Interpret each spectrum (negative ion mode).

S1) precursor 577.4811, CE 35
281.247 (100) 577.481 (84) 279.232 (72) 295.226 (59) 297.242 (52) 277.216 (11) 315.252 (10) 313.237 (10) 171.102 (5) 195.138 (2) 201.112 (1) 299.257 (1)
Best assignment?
Ion formula C36H65O5-; adduct and structure open. Class: Fatty Acyls. Observed at 269 s.
Peak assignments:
  171.102: C9H15O3-
  277.216: C18H29O2-
  279.232: C18H31O2-
  281.247: C18H33O2-
  295.226: C18H31O3-
  297.242: C18H33O3-
  313.237: C18H33O4-
  315.252: C18H35O4-
  577.481: C36H65O5- (precursor)

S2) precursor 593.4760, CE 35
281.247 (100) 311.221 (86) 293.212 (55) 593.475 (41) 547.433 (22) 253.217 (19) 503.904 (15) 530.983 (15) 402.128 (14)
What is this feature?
Ion formula C36H65O6-; adduct and structure open. Class: Fatty Acyls. Observed at 266 s.
Peak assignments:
  253.217: C16H29O2-
  281.247: C18H33O2-
  293.212: C18H29O3-
  311.221: C18H31O4-
  547.433: C34H59O5-
  593.475: C36H65O6- (precursor)

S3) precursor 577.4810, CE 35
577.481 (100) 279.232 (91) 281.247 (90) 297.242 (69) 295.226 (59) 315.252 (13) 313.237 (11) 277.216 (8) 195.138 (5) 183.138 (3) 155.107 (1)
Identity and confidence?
Ion formula C36H65O5-; adduct and structure open. Class: Fatty Acyls. Observed at 265 s.
Peak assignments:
  195.138: C12H19O2-
  277.216: C18H29O2-
  279.232: C18H31O2-
  281.247: C18H33O2-
  295.226: C18H31O3-
  297.242: C18H33O3-
  313.237: C18H33O4-
  315.252: C18H35O4-
  577.481: C36H65O5- (precursor)

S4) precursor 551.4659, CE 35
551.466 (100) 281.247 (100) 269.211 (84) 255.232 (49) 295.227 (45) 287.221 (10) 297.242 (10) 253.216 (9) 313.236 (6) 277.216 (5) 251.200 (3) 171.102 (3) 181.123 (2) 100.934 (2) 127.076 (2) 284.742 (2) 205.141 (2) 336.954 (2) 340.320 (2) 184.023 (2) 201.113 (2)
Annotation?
Ion formula C34H63O5-; adduct and structure open. Class: Fatty Acyls. Observed at 270 s.
Peak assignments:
  253.216: C16H29O2-
  255.232: C16H31O2-
  269.211: C16H29O3-
  277.216: C18H29O2-
  281.247: C18H33O2-
  287.221: C16H31O4-
  295.227: C18H31O3-
  297.242: C18H33O3-
  313.236: C18H33O4-
  551.466: C34H63O5- (precursor)

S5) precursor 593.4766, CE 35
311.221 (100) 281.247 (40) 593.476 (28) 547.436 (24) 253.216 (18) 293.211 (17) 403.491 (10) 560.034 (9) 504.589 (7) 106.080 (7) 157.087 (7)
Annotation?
Ion formula C36H65O6-; adduct and structure open. Class: Fatty Acyls. Observed at 262 s.
Peak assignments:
  157.087: C8H13O3-
  253.216: C16H29O2-
  281.247: C18H33O2-
  293.211: C18H29O3-
  311.221: C18H31O4-
  547.436: C34H59O5-
  593.476: C36H65O6- (precursor)

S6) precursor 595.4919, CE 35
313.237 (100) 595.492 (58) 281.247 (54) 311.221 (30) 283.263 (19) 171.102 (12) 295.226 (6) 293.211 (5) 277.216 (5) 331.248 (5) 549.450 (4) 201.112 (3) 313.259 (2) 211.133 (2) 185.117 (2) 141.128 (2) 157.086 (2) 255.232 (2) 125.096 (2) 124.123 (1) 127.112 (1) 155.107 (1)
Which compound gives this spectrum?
Ion formula C36H67O6-; adduct and structure open. Class: Fatty Acyls. Observed at 268 s.
Peak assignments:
  171.102: C9H15O3-
  277.216: C18H29O2-
  281.247: C18H33O2-
  283.263: C18H35O2-
  293.211: C18H29O3-
  295.226: C18H31O3-
  311.221: C18H31O4-
  313.237: C18H33O4-
  331.248: C18H35O5-
  595.492: C36H67O6- (precursor)

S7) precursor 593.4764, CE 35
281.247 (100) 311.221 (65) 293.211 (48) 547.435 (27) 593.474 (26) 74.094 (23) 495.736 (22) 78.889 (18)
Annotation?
Ion C36H65O6-, likely [M-H]- of C36H66O6; structure open. Class: Fatty Acyls. Observed at 269 s.
Ranked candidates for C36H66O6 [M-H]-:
  CCCCCCCCC=CCCCCCCCC(=O)OC(CCCCCCCC(=O)O)C(O)C=CC(O)CCCCC (in silico): 8%
  CCCCCCCCC=CCCCCCCCC(=O)OC(=CCC(O)(O)CCCCCC)CCCCCCCC(=O)O: 5%
  CCCCCCC(O)CC1OC1CCCCCCCC(=O)OC(CC=CCCCCCCCC(=O)O)CCCCCC: 5%
  CCCCCCCCC=CCCCCCCCC(=O)OC(C=CC(O)C(O)CCCCCCCC(=O)O)CCCCC (in silico): 3%
  something else: 79%
Peak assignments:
  281.247: C18H33O2-
  293.211: C18H29O3-
  311.221: C18H31O4-
  547.435: C34H59O5-
  593.474: C36H65O6- (precursor)

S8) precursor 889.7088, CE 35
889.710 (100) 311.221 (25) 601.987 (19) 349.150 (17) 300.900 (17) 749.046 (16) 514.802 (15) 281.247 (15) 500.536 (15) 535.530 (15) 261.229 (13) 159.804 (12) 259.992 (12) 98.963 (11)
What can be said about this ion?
Unassigned. Observed at 270 s.

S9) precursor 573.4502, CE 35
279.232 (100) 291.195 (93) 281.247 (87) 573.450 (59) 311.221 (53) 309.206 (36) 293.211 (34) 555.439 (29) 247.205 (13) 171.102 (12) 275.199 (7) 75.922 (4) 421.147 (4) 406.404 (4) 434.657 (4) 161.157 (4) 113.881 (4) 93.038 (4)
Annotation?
Ion C34H62NaO5-, likely [M+Na-2H]- of C34H64O5; structure open. Class: Fatty Acyls. This ion alone may not settle the call. Observed at 268 s.
Peak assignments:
  171.102: C9H15O3-
  555.439: C34H60NaO4-
  573.450: C34H62NaO5- (precursor)

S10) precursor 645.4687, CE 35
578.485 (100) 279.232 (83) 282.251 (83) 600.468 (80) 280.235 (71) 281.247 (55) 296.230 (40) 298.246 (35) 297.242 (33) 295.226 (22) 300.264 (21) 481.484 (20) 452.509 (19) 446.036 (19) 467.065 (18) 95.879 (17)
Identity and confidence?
Ion formula C37H66NaO7-; adduct and structure open. Class: Fatty Acyls. This ion alone may not settle the call. Observed at 268 s.

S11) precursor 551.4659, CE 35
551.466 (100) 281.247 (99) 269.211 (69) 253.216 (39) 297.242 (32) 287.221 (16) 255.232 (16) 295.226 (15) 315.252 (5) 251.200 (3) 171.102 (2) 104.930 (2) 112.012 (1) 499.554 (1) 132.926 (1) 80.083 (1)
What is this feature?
Ion formula C34H63O5-; adduct and structure open. Class: Fatty Acyls. Observed at 264 s.
Peak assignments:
  253.216: C16H29O2-
  255.232: C16H31O2-
  269.211: C16H29O3-
  281.247: C18H33O2-
  287.221: C16H31O4-
  295.226: C18H31O3-
  297.242: C18H33O3-
  315.252: C18H35O4-
  551.466: C34H63O5- (precursor)

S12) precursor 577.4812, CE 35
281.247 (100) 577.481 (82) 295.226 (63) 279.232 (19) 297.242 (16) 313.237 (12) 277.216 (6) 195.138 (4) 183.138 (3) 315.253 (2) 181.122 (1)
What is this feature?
Ion formula C36H65O5-; adduct and structure open. Class: Fatty Acyls. Observed at 262 s.
Peak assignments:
  277.216: C18H29O2-
  279.232: C18H31O2-
  281.247: C18H33O2-
  295.226: C18H31O3-
  297.242: C18H33O3-
  313.237: C18H33O4-
  577.481: C36H65O5- (precursor)

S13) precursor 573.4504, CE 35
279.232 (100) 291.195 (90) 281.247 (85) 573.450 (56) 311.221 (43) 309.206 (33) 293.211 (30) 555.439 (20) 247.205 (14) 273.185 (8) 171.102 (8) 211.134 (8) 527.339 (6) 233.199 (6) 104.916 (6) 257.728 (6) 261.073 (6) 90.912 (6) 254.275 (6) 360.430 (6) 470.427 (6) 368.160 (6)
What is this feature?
Ion C34H62NaO5-, likely [M+Na-2H]- of C34H64O5; structure open. Class: Fatty Acyls. This ion alone may not settle the call. Observed at 271 s.
Peak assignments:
  171.102: C9H15O3-
  211.134: C12H19O3-
  555.439: C34H60NaO4-
  573.450: C34H62NaO5- (precursor)

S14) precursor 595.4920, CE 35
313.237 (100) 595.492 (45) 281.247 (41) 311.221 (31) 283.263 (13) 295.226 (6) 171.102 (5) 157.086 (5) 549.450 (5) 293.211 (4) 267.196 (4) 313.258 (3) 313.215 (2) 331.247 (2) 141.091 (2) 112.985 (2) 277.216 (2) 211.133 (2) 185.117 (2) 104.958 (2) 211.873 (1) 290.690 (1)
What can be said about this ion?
Ion formula C36H67O6-; adduct and structure open. Class: Fatty Acyls. Observed at 261 s.
Peak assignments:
  157.086: C8H13O3-
  171.102: C9H15O3-
  281.247: C18H33O2-
  283.263: C18H35O2-
  293.211: C18H29O3-
  295.226: C18H31O3-
  311.221: C18H31O4-
  313.237: C18H33O4-
  549.450: C34H61O5-
  595.492: C36H67O6- (precursor)

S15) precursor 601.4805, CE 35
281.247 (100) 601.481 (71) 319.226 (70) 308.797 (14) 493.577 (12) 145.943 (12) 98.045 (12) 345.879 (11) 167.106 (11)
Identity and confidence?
Ion formula C38H65O5-; adduct and structure open. Observed at 269 s.
Peak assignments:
  167.106: C10H15O2-
  281.247: C18H33O2-
  319.226: C20H31O3-
  601.481: C38H65O5- (precursor)

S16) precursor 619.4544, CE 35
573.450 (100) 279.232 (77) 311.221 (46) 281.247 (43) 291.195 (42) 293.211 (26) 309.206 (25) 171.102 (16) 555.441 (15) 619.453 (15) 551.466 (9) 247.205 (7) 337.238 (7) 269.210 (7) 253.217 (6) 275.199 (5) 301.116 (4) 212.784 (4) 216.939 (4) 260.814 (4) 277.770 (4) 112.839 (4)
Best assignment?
Ion formula C37H63O7-; adduct and structure open. Class: Fatty Acyls. This ion alone may not settle the call. Observed at 265 s.
Peak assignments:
  171.102: C9H15O3-
  247.205: C17H27O-
  253.217: C16H29O2-
  269.210: C16H29O3-
  275.199: C18H27O2-
  279.232: C18H31O2-
  281.247: C18H33O2-
  291.195: C18H27O3-
  293.211: C18H29O3-
  309.206: C18H29O4-
  311.221: C18H31O4-
  337.238: C20H33O4-
  555.441: C36H59O4-
  573.450: C36H61O5-
  619.453: C37H63O7- (precursor)

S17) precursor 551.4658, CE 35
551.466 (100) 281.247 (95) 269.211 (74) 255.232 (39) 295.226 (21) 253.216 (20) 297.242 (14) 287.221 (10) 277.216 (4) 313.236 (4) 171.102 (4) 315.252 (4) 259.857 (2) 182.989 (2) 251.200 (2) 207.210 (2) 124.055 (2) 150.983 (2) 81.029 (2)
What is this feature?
Ion formula C34H63O5-; adduct and structure open. Class: Fatty Acyls. Observed at 267 s.
Peak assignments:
  171.102: C9H15O3-
  253.216: C16H29O2-
  255.232: C16H31O2-
  269.211: C16H29O3-
  277.216: C18H29O2-
  281.247: C18H33O2-
  287.221: C16H31O4-
  295.226: C18H31O3-
  297.242: C18H33O3-
  313.236: C18H33O4-
  551.466: C34H63O5- (precursor)

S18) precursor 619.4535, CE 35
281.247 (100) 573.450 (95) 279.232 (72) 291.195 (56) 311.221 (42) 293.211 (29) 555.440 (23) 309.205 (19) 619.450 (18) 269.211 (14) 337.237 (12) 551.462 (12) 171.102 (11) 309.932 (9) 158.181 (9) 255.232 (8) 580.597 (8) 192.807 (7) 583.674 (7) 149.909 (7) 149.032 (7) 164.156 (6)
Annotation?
Ion formula C37H63O7-; adduct and structure open. Class: Fatty Acyls. This ion alone may not settle the call. Observed at 269 s.
Peak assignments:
  171.102: C9H15O3-
  255.232: C16H31O2-
  269.211: C16H29O3-
  279.232: C18H31O2-
  281.247: C18H33O2-
  291.195: C18H27O3-
  293.211: C18H29O3-
  309.205: C18H29O4-
  311.221: C18H31O4-
  337.237: C20H33O4-
  555.440: C36H59O4-
  573.450: C36H61O5-
  619.450: C37H63O7- (precursor)

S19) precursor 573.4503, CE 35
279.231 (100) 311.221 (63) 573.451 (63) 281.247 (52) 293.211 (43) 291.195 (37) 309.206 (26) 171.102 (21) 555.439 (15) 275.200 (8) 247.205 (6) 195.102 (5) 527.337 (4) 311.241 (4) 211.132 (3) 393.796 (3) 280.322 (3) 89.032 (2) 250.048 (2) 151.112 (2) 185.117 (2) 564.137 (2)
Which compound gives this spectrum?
Ion C34H62NaO5-, likely [M+Na-2H]- of C34H64O5; structure open. Class: Fatty Acyls. This ion alone may not settle the call. Observed at 264 s.
Peak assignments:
  171.102: C9H15O3-
  195.102: C11H15O3-
  555.439: C34H60NaO4-
  573.451: C34H62NaO5- (precursor)

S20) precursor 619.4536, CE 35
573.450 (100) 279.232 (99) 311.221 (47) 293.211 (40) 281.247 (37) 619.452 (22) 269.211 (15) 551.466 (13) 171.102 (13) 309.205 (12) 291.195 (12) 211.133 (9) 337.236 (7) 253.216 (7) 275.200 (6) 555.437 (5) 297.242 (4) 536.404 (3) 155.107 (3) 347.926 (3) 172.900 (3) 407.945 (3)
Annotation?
Ion formula C37H63O7-; adduct and structure open. Class: Fatty Acyls. This ion alone may not settle the call. Observed at 262 s.
Peak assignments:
  171.102: C9H15O3-
  211.133: C12H19O3-
  253.216: C16H29O2-
  269.211: C16H29O3-
  275.200: C18H27O2-
  279.232: C18H31O2-
  281.247: C18H33O2-
  291.195: C18H27O3-
  293.211: C18H29O3-
  297.242: C18H33O3-
  309.205: C18H29O4-
  311.221: C18H31O4-
  337.236: C20H33O4-
  555.437: C36H59O4-
  573.450: C36H61O5-
  619.452: C37H63O7- (precursor)

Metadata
Organism or sample type: Homo sapiens
Mass spectrometer: Obitrap ID-X Tribrid
Material: tibial bone
Decomposition stage: Skeletonised
Time: 872 days post-mortem
Clinical group: deceased body donor
Method: HILIC, negative ESI, metabolomics
Data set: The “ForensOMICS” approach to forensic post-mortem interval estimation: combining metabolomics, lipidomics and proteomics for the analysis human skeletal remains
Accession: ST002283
